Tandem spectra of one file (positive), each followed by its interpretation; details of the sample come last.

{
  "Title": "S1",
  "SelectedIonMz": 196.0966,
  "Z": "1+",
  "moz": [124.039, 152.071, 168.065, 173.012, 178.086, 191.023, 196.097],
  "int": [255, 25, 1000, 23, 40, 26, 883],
  "ion": ["C6H6NO2+", "", "C8H10NO3+", "", "", "", "C10H14NO3+ precursor"]
}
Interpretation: Likely formula C10H14NO3 ([M]+, ion C10H14NO3+). Estimated probability 0.84. Retention 0.5 min.
Chance of each structure for C10H14NO3 [M]+: CCOC(=O)c1ccc[n+](CCO)c1 (in silico) 0.17; CCOC(=O)c1cc[n+](CCO)cc1 (in silico) 0.04; not listed 0.79

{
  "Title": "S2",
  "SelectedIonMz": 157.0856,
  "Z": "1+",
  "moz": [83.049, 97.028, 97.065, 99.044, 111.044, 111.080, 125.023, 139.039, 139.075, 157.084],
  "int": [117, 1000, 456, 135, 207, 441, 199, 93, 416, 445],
  "ion": ["C5H7O+", "C5H5O2+", "C6H9O+", "C5H7O2+", "C6H7O2+", "C7H11O+", "", "", "C8H11O2+", "C8H13O3+ precursor"]
}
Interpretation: Composition C8H13O3+; not identified further. Estimated probability 1.00. Retention 0.6 min.

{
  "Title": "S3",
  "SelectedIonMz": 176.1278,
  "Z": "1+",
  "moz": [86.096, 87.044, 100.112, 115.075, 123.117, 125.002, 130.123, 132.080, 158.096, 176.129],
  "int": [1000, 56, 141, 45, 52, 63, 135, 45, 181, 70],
  "ion": ["C5H12N+", "C4H7O2+", "C6H14N+", "C6H11O2+", "", "", "C7H16NO+", "", "", "C8H18NO3+ precursor"]
}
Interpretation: Likely formula C8H17NO3 ([M+H]+, ion C8H18NO3+). Likely class: Carboxylic acids and derivatives. Estimated probability 0.97. Retention 0.6 min.
Chance of each structure for C8H17NO3 [M+H]+: 2-hydroxyethyl 2-amino-4-methylpentanoate, CC(C)CC(N)C(=O)OCCO 0.07; 2-(2-hydroxyethylamino)-4-methylpentanoic acid, CC(C)CC(NCCO)C(=O)O 0.06; not listed 0.87

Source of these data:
Species named by the depositors: Homo sapiens
MS platform: Q Exactive
Study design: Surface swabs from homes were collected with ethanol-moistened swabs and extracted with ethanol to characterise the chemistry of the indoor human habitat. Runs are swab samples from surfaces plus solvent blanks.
Material: surface swab
Setting: house
Extract: ethanol
Study: Homechem LCMS data
